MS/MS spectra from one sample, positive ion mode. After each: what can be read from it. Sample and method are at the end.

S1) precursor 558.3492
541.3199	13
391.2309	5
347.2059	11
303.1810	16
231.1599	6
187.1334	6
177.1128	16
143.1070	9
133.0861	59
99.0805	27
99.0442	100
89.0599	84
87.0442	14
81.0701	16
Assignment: Ion C25H52NO12+, likely [M+NH4]+ of C25H48O12; structure open. (p = 0.97). RT = 6.6 min.
Peak assignments: 81.0701 C6H9+ | 87.0442 C4H7O2+ | 89.0599 C4H9O2+ | 99.0442 C5H7O2+ | 99.0805 C6H11O+ | 133.0861 C6H13O3+ | 143.1070 C8H15O2+ | 177.1128 C8H17O4+ | 187.1334 C10H19O3+ | 231.1599 C12H23O4+ | 303.1810 C15H27O6+

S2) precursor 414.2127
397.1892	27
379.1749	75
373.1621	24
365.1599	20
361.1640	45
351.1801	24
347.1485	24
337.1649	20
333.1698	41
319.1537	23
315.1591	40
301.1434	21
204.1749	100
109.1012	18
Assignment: Ion formula C20H32NO8+; adduct and structure open. (p = 1.00). RT = 6.8 min.
Peak assignments: 109.1012 C8H13+ | 204.1749 C14H22N+ | 301.1434 C18H21O4+ (loss of C2H11NO4) | 315.1591 C19H23O4+ (loss of CH9NO4) | 319.1537 C18H23O5+ (loss of C2H9NO3) | 333.1698 C19H25O5+ (loss of CH7NO3) | 337.1649 C18H25O6+ (loss of C2H7NO2) | 347.1485 C19H23O6+ (loss of CH9NO2) | 351.1801 C19H27O6+ (loss of CH5NO2) | 361.1640 C20H25O6+ (loss of 2 H2O + NH3) | 365.1599 C19H25O7+ (loss of CH7NO) | 379.1749 C20H27O7+ (loss of H2O + NH3)

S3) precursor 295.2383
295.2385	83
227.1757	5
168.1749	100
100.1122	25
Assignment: Ion formula C17H31N2O2+; adduct and structure open. (p = 0.97). RT = 6.8 min.
Peak assignments: 100.1122 C6H14N+ (loss of C11H17NO2) | 168.1749 C11H22N+ (loss of C6H9NO2) | 227.1757 C12H23N2O2+ (loss of C5H8) | 295.2385 C17H31N2O2+ precursor

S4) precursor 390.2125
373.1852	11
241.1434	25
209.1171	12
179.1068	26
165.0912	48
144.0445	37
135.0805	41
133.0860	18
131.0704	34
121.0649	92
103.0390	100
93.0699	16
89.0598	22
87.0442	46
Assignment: Ion formula C18H32NO8+; adduct and structure open. (p = 1.00). RT = 6.8 min.
Peak assignments: 87.0442 C4H7O2+ | 89.0598 C4H9O2+ | 93.0699 C7H9+ | 103.0390 C4H7O3+ | 121.0649 C8H9O+ | 131.0704 C6H11O3+ | 133.0860 C6H13O3+ | 135.0805 C9H11O+ | 165.0912 C10H13O2+ | 179.1068 C11H15O2+ | 209.1171 C12H17O3+ (loss of C6H15NO5) | 241.1434 C13H21O4+ (loss of C5H11NO4) | 373.1852 C18H29O8+ (loss of NH3)

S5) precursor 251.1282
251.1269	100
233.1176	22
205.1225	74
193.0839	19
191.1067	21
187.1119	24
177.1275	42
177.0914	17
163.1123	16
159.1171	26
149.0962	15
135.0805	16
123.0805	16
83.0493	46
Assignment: Ion formula C14H19O4+; adduct and structure open. (p = 1.00). RT = 6.9 min.
Peak assignments: 83.0493 C5H7O+ (loss of C9H12O3) | 135.0805 C9H11O+ (loss of C5H8O3) | 149.0962 C10H13O+ (loss of C4H6O3) | 159.1171 C12H15+ (loss of C2H4O4) | 163.1123 C11H15O+ (loss of C3H4O3) | 177.0914 C11H13O2+ (loss of C3H6O2) | 177.1275 C12H17O+ (loss of C2H2O3) | 187.1119 C13H15O+ (loss of CH2O2 + H2O) | 191.1067 C12H15O2+ (loss of C2H4O2) | 205.1225 C13H17O2+ (loss of CH2O2) | 233.1176 C14H17O3+ (loss of H2O) | 251.1269 C14H19O4+ precursor

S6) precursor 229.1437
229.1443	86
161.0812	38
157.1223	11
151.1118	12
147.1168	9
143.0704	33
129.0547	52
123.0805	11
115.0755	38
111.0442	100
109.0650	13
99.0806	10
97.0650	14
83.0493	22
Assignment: Ion formula C12H21O4+; adduct and structure open. (p = 0.99). RT = 6.9 min.
Peak assignments: 83.0493 C5H7O+ (loss of C7H14O3) | 97.0650 C6H9O+ (loss of C6H12O3) | 99.0806 C6H11O+ (loss of C6H10O3) | 109.0650 C7H9O+ (loss of C5H12O3) | 111.0442 C6H7O2+ (loss of C6H14O2) | 115.0755 C6H11O2+ (loss of C6H10O2) | 129.0547 C6H9O3+ (loss of C6H12O) | 143.0704 C7H11O3+ (loss of C5H10O) | 147.1168 C11H15+ (loss of CH6O4) | 151.1118 C10H15O+ (loss of C2H6O3) | 157.1223 C9H17O2+ (loss of C3H4O2) | 161.0812 C7H13O4+ (loss of C5H8) | 229.1443 C12H21O4+ precursor

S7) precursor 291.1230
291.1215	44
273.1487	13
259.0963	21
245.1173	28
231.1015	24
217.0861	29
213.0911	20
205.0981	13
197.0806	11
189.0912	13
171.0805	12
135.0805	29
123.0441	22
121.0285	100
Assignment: Ion C16H19O5+, likely [M+H]+ of C16H18O5; structure open. (p = 0.85). RT = 6.9 min.
Peak assignments: 121.0285 C7H5O2+ (loss of C9H14O3) | 123.0441 C7H7O2+ (loss of C9H12O3) | 135.0805 C9H11O+ (loss of C7H8O4) | 171.0805 C12H11O+ (loss of C4H8O4) | 189.0912 C12H13O2+ (loss of C4H6O3) | 197.0806 C10H13O4+ (loss of C6H6O) | 213.0911 C14H13O2+ (loss of C2H6O3) | 217.0861 C13H13O3+ (loss of C3H6O2) | 231.1015 C14H15O3+ (loss of C2H4O2) | 245.1173 C15H17O3+ (loss of CH2O2) | 259.0963 C15H15O4+ (loss of CH4O) | 291.1215 C16H19O5+ precursor

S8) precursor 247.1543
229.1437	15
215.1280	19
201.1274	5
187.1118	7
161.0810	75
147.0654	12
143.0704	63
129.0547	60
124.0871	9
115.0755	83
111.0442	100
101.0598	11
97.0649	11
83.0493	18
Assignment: Ion C12H23O5+, likely [M+H]+ of C12H22O5; structure open. (p = 0.99). RT = 6.9 min.
Peak assignments: 83.0493 C5H7O+ (loss of C7H16O4) | 97.0649 C6H9O+ (loss of C6H14O4) | 101.0598 C5H9O2+ (loss of C7H14O3) | 111.0442 C6H7O2+ (loss of C6H16O3) | 115.0755 C6H11O2+ (loss of C6H12O3) | 129.0547 C6H9O3+ (loss of C6H14O2) | 143.0704 C7H11O3+ (loss of C5H12O2) | 147.0654 C6H11O4+ (loss of C6H12O) | 161.0810 C7H13O4+ (loss of C5H10O) | 215.1280 C11H19O4+ (loss of CH4O) | 229.1437 C12H21O4+ (loss of H2O)

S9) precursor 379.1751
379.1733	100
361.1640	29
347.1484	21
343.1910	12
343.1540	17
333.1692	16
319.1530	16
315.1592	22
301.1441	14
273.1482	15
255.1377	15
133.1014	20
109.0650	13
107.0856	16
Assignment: Unassigned. RT = 7.0 min

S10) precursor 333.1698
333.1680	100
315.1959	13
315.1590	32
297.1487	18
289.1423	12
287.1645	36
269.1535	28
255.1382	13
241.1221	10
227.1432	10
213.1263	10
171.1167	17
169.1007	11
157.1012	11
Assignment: Unassigned. RT = 7.0 min

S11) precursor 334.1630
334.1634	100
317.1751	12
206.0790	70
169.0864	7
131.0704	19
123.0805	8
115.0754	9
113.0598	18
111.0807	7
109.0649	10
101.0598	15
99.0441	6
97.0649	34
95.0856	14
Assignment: Ion formula C16H25NNaO5+; adduct and structure open. This ion alone may not settle the call. (p = 0.94). RT = 7.1 min.
Peak assignments: 95.0856 C7H11+ | 97.0649 C6H9O+ | 99.0441 C5H7O2+ | 101.0598 C5H9O2+ | 109.0649 C7H9O+ | 111.0807 C7H11O+ | 113.0598 C6H9O2+ | 115.0754 C6H11O2+ | 131.0704 C6H11O3+ | 169.0864 C9H13O3+ (loss of C7H12NNaO2) | 206.0790 C9H13NNaO3+ (loss of C7H12O2) | 334.1634 C16H25NNaO5+ precursor

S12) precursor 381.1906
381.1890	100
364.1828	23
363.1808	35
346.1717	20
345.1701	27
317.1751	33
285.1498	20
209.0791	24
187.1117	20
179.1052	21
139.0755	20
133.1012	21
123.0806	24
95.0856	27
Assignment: Ion C20H29O7+, likely [M+H]+ of C20H28O7; structure open. (p = 0.92). RT = 7.1 min.
Peak assignments: 95.0856 C7H11+ | 133.1012 C10H13+ | 139.0755 C8H11O2+ | 187.1117 C13H15O+ (loss of C7H14O6) | 285.1498 C18H21O3+ (loss of C2H8O4) | 317.1751 C19H25O4+ (loss of CH2O2 + H2O) | 345.1701 C20H25O5+ (loss of 2 H2O) | 363.1808 C20H27O6+ (loss of H2O) | 381.1890 C20H29O7+ precursor

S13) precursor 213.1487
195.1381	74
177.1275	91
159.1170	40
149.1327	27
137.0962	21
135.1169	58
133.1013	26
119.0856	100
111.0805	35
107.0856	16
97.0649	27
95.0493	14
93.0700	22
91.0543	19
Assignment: Ion C12H21O3+, likely [M+H]+ of C12H20O3; structure open. (p = 0.88). RT = 7.2 min.
Peak assignments: 91.0543 C7H7+ (loss of C5H14O3) | 93.0700 C7H9+ (loss of C5H12O3) | 95.0493 C6H7O+ (loss of C6H14O2) | 97.0649 C6H9O+ (loss of C6H12O2) | 107.0856 C8H11+ (loss of C4H10O3) | 111.0805 C7H11O+ (loss of C5H10O2) | 119.0856 C9H11+ (loss of C3H10O3) | 133.1013 C10H13+ (loss of C2H8O3) | 135.1169 C10H15+ (loss of C2H6O3) | 137.0962 C9H13O+ (loss of C3H8O2) | 149.1327 C11H17+ (loss of CH2O2 + H2O) | 159.1170 C12H15+ (loss of 3 H2O) | 177.1275 C12H17O+ (loss of 2 H2O) | 195.1381 C12H19O2+ (loss of H2O)

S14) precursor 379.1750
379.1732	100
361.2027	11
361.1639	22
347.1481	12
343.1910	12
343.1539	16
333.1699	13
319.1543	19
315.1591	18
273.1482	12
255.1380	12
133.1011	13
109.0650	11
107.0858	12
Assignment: Unknown. RT = 7.2 min

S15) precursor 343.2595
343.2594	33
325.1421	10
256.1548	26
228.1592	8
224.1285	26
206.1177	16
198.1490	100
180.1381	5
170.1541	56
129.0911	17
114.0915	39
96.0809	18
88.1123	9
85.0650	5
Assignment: Ion C18H35N2O4+, likely [M+H]+ of C18H34N2O4; structure open. (p = 0.98). RT = 7.3 min.
Peak assignments: 85.0650 C5H9O+ | 88.1123 C5H14N+ | 96.0809 C6H10N+ | 114.0915 C6H12NO+ | 129.0911 C7H13O2+ | 170.1541 C10H20NO+ (loss of C8H15NO3) | 180.1381 C11H18NO+ (loss of C7H17NO3) | 198.1490 C11H20NO2+ (loss of C7H15NO2) | 228.1592 C12H22NO3+ (loss of C6H13NO) | 256.1548 C13H22NO4+ (loss of C5H13N) | 343.2594 C18H35N2O4+ precursor
Structure candidates for C18H34N2O4 [M+H]+, most likely first: CCCCCNC(=O)CCCCC(=O)NCCCCCC(=O)OC (in silico) 18% | not listed 82%

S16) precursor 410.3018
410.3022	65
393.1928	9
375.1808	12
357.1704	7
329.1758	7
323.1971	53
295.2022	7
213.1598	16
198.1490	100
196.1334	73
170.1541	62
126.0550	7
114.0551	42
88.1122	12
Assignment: Ion C22H40N3O4+, likely [M+H]+ of C22H39N3O4; structure open. (p = 0.85). RT = 7.4 min.
Peak assignments: 88.1122 C5H14N+ | 114.0551 C5H8NO2+ | 126.0550 C6H8NO2+ | 170.1541 C10H20NO+ | 196.1334 C11H18NO2+ | 198.1490 C11H20NO2+ | 213.1598 C11H21N2O2+ (loss of C11H19NO2) | 295.2022 C16H27N2O3+ (loss of C6H13NO) | 323.1971 C17H27N2O4+ (loss of C5H13N) | 410.3022 C22H40N3O4+ precursor

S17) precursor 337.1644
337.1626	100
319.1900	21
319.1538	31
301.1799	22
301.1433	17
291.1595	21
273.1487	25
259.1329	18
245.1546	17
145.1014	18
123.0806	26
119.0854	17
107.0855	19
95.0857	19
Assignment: No confident match or formula. RT = 7.6 min

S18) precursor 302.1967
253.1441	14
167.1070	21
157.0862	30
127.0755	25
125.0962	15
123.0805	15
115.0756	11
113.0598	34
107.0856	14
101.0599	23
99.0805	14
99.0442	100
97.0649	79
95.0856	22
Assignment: Ion formula C15H28NO5+; adduct and structure open. (p = 0.98). RT = 7.7 min.
Peak assignments: 95.0856 C7H11+ | 97.0649 C6H9O+ | 99.0442 C5H7O2+ | 99.0805 C6H11O+ | 101.0599 C5H9O2+ | 107.0856 C8H11+ (loss of C7H17NO5) | 113.0598 C6H9O2+ (loss of C9H19NO3) | 115.0756 C6H11O2+ (loss of C9H17NO3) | 125.0962 C8H13O+ (loss of C7H15NO4) | 127.0755 C7H11O2+ (loss of C8H17NO3) | 157.0862 C8H13O3+ (loss of C7H15NO2) | 167.1070 C10H15O2+ (loss of C5H13NO3) | 253.1441 C14H21O4+ (loss of CH7NO)

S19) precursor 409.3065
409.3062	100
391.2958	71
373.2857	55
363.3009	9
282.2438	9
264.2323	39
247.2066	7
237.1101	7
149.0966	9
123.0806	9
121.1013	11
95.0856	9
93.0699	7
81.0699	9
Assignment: Ion formula C23H41N2O4+; adduct and structure open. (p = 0.99). RT = 7.7 min.
Peak assignments: 81.0699 C6H9+ | 93.0699 C7H9+ | 95.0856 C7H11+ | 121.1013 C9H13+ | 149.0966 C10H13O+ | 247.2066 C17H27O+ (loss of C6H14N2O3) | 264.2323 C17H30NO+ (loss of C6H11NO3) | 282.2438 C17H32NO2+ (loss of C6H9NO2) | 363.3009 C22H39N2O2+ (loss of CH2O2) | 373.2857 C23H37N2O2+ (loss of 2 H2O) | 391.2958 C23H39N2O3+ (loss of H2O) | 409.3062 C23H41N2O4+ precursor

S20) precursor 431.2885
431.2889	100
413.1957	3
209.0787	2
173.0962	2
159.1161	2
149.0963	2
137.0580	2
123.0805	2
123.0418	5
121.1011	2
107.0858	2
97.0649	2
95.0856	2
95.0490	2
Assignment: Ion formula C23H40N2NaO4+; adduct and structure open. This ion alone may not settle the call. (p = 0.97). RT = 7.7 min.
Peak assignments: 95.0490 C6H7O+ | 95.0856 C7H11+ | 97.0649 C6H9O+ | 107.0858 C8H11+ | 121.1011 C9H13+ | 123.0418 C5H8NaO2+ | 137.0580 C6H10NaO2+ | 149.0963 C10H13O+ | 159.1161 C12H15+ | 173.0962 C12H13O+ | 209.0787 C9H14NaO4+ | 431.2889 C23H40N2NaO4+ precursor

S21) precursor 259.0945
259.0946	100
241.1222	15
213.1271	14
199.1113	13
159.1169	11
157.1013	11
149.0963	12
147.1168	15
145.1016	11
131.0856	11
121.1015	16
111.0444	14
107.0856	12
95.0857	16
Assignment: Ion formula C13H16NaO4+; adduct and structure open. This ion alone may not settle the call. (p = 0.98). RT = 7.7 min.
Peak assignments: 95.0857 C7H11+ (loss of C6H5NaO4) | 107.0856 C8H11+ (loss of C5H5NaO4) | 111.0444 C6H7O2+ (loss of C7H9NaO2) | 121.1015 C9H13+ (loss of C4H3NaO4) | 131.0856 C10H11+ (loss of C3H5NaO4) | 145.1016 C11H13+ (loss of C2H3NaO4) | 147.1168 C11H15+ (loss of C2HNaO4) | 149.0963 C10H13O+ (loss of C3H3NaO3) | 157.1013 C12H13+ (loss of CH3NaO4) | 259.0946 C13H16NaO4+ precursor

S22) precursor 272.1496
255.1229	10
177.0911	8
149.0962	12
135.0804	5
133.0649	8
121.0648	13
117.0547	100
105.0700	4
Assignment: Ion formula C13H22NO5+; adduct and structure open. (p = 0.99). RT = 7.7 min.
Peak assignments: 105.0700 C8H9+ (loss of C5H13NO5) | 117.0547 C5H9O3+ (loss of C8H13NO2) | 121.0648 C8H9O+ (loss of C5H13NO4) | 133.0649 C9H9O+ (loss of C4H13NO4) | 135.0804 C9H11O+ (loss of C4H11NO4) | 149.0962 C10H13O+ (loss of C3H9NO4) | 177.0911 C11H13O2+ (loss of C2H9NO3) | 255.1229 C13H19O5+ (loss of NH3)

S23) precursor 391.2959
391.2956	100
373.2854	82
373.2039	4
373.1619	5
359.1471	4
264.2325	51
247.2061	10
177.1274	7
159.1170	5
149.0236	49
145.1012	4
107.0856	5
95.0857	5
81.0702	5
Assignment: Ion formula C23H39N2O3+; adduct and structure open. (p = 0.91). RT = 7.7 min.
Peak assignments: 81.0702 C6H9+ | 95.0857 C7H11+ | 107.0856 C8H11+ | 145.1012 C11H13+ | 149.0236 C8H5O3+ | 159.1170 C12H15+ | 177.1274 C12H17O+ | 247.2061 C17H27O+ (loss of C6H12N2O2) | 264.2325 C17H30NO+ (loss of C6H9NO2) | 373.2854 C23H37N2O2+ (loss of H2O) | 391.2956 C23H39N2O3+ precursor

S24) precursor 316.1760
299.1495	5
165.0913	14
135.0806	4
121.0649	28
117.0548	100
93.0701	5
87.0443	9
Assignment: Ion formula C15H26NO6+; adduct and structure open. (p = 1.00). RT = 7.8 min.
Peak assignments: 87.0443 C4H7O2+ | 93.0701 C7H9+ | 117.0548 C5H9O3+ (loss of C10H17NO3) | 121.0649 C8H9O+ (loss of C7H17NO5) | 135.0806 C9H11O+ (loss of C6H15NO5) | 165.0913 C10H13O2+ (loss of C5H13NO4) | 299.1495 C15H23O6+ (loss of NH3)

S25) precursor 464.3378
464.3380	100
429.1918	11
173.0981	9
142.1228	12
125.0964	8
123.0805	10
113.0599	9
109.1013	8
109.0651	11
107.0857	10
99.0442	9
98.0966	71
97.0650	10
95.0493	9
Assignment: Ion C27H46NO5+, likely [M+H]+ of C27H45NO5; structure open. (p = 0.85). RT = 7.8 min.
Peak assignments: 95.0493 C6H7O+ | 97.0650 C6H9O+ | 98.0966 C6H12N+ | 99.0442 C5H7O2+ | 107.0857 C8H11+ | 109.0651 C7H9O+ | 109.1013 C8H13+ | 113.0599 C6H9O2+ | 125.0964 C8H13O+ | 142.1228 C8H16NO+ | 464.3380 C27H46NO5+ precursor

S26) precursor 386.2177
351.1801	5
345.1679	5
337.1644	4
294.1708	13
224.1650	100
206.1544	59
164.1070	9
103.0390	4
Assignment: Ion formula C19H32NO7+; adduct and structure open. (p = 1.00). RT = 7.8 min.
Peak assignments: 103.0390 C4H7O3+ | 164.1070 C10H14NO+ | 206.1544 C13H20NO+ (loss of C6H12O6) | 224.1650 C13H22NO2+ (loss of C6H10O5) | 294.1708 C16H24NO4+ (loss of C3H8O3) | 337.1644 C18H25O6+ (loss of CH7NO) | 351.1801 C19H27O6+ (loss of H2O + NH3)

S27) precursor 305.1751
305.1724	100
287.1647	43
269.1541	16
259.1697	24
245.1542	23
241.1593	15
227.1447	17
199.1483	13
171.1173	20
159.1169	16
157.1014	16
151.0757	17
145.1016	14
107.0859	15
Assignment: No annotation. RT = 7.9 min

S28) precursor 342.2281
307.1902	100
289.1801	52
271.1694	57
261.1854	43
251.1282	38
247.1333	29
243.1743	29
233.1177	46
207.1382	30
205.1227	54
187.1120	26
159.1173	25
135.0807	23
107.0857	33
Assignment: Ion C18H32NO5+, likely [M+NH4]+ of C18H28O5; structure open. (p = 0.99). RT = 7.9 min.
Peak assignments: 107.0857 C8H11+ | 135.0807 C9H11O+ | 159.1173 C12H15+ (loss of C6H17NO5) | 187.1120 C13H15O+ (loss of C5H17NO4) | 207.1382 C13H19O2+ (loss of C5H13NO3) | 243.1743 C17H23O+ (loss of CH9NO4) | 247.1333 C15H19O3+ (loss of C3H13NO2) | 261.1854 C17H25O2+ (loss of CH7NO3) | 271.1694 C18H23O2+ (loss of H9NO3) | 289.1801 C18H25O3+ (loss of 2 H2O + NH3) | 307.1902 C18H27O4+ (loss of H2O + NH3)

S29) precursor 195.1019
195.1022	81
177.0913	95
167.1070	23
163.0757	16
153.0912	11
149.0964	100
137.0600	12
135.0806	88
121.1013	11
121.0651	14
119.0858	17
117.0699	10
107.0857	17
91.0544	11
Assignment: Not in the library, but it fragments like Terrecyclic Acid (C=C1C(=O)CC2C3CCC(C(=O)O)C12CC3(C)C) offset by -54.0470 = -C4H6. That gives C11H14O3 ([M+H]+). Treat the relationship as a lead only. RT = 7.9 min.
Peak assignments: 91.0544 C7H7+ (loss of C4H8O3) | 107.0857 C8H11+ (loss of C3H4O3) | 117.0699 C9H9+ (loss of C2H6O3) | 119.0858 C9H11+ (loss of C2H4O3) | 121.0651 C8H9O+ (loss of C3H6O2) | 121.1013 C9H13+ (loss of C2H2O3) | 135.0806 C9H11O+ (loss of C2H4O2) | 149.0964 C10H13O+ (loss of CH2O2) | 153.0912 C9H13O2+ (loss of C2H2O) | 167.1070 C10H15O2+ (loss of CO) | 177.0913 C11H13O2+ (loss of H2O) | 195.1022 C11H15O3+ precursor

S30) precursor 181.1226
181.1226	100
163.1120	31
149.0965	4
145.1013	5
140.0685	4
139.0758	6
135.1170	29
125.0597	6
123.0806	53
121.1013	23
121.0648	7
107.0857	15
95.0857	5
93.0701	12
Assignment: Ion formula C11H17O2+; adduct and structure open. (p = 1.00). RT = 7.9 min.
Peak assignments: 93.0701 C7H9+ (loss of C4H8O2) | 95.0857 C7H11+ (loss of C4H6O2) | 107.0857 C8H11+ (loss of C3H6O2) | 121.0648 C8H9O+ (loss of C3H8O) | 121.1013 C9H13+ (loss of C2H4O2) | 125.0597 C7H9O2+ (loss of C4H8) | 135.1170 C10H15+ (loss of CH2O2) | 139.0758 C8H11O2+ (loss of C3H6) | 145.1013 C11H13+ (loss of 2 H2O) | 149.0965 C10H13O+ (loss of CH4O) | 163.1120 C11H15O+ (loss of H2O) | 181.1226 C11H17O2+ precursor

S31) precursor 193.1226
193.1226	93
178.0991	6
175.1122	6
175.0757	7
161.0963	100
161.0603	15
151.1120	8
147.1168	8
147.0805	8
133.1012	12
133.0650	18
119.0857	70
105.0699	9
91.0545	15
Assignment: Ion formula C12H17O2+; adduct and structure open. (p = 1.00). RT = 8.0 min.
Peak assignments: 91.0545 C7H7+ (loss of C5H10O2) | 105.0699 C8H9+ (loss of C4H8O2) | 119.0857 C9H11+ (loss of C3H6O2) | 133.0650 C9H9O+ (loss of C3H8O) | 133.1012 C10H13+ (loss of C2H4O2) | 147.0805 C10H11O+ (loss of C2H6O) | 147.1168 C11H15+ (loss of CH2O2) | 151.1120 C10H15O+ (loss of C2H2O) | 161.0963 C11H13O+ (loss of CH4O) | 175.1122 C12H15O+ (loss of H2O) | 193.1226 C12H17O2+ precursor

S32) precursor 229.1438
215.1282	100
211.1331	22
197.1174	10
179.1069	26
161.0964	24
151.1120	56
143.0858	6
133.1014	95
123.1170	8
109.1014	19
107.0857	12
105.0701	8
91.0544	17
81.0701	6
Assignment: Ion C12H21O4+, likely [M+H]+ of C12H20O4; structure open. (p = 0.99). RT = 8.0 min.
Peak assignments: 81.0701 C6H9+ (loss of C6H12O4) | 91.0544 C7H7+ (loss of C5H14O4) | 105.0701 C8H9+ (loss of C4H12O4) | 107.0857 C8H11+ (loss of C4H10O4) | 109.1014 C8H13+ (loss of C4H8O4) | 123.1170 C9H15+ (loss of C3H6O4) | 133.1014 C10H13+ (loss of C2H8O4) | 143.0858 C11H11+ (loss of CH10O4) | 151.1120 C10H15O+ (loss of C2H6O3) | 161.0964 C11H13O+ (loss of CH8O3) | 179.1069 C11H15O2+ (loss of CH6O2) | 197.1174 C11H17O3+ (loss of CH4O) | 211.1331 C12H19O3+ (loss of H2O) | 215.1282 C11H19O4+ (loss of CH2)

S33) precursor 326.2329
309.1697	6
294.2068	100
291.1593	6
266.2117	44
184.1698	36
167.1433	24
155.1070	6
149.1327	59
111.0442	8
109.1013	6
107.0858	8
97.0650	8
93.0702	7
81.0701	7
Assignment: Ion formula C18H32NO4+; adduct and structure open. (p = 1.00). RT = 8.1 min.
Peak assignments: 81.0701 C6H9+ | 93.0702 C7H9+ | 97.0650 C6H9O+ | 107.0858 C8H11+ | 109.1013 C8H13+ | 111.0442 C6H7O2+ | 149.1327 C11H17+ (loss of C7H15NO4) | 155.1070 C9H15O2+ (loss of C9H17NO2) | 167.1433 C11H19O+ (loss of C7H13NO3) | 184.1698 C11H22NO+ (loss of C7H10O3) | 266.2117 C16H28NO2+ (loss of C2H4O2) | 294.2068 C17H28NO3+ (loss of CH4O)

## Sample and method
Source given for the study: environmental samples
Instrument: Q Exactive
Material: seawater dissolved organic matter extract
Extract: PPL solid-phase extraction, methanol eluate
Setting: dark incubation experiment
Dataset: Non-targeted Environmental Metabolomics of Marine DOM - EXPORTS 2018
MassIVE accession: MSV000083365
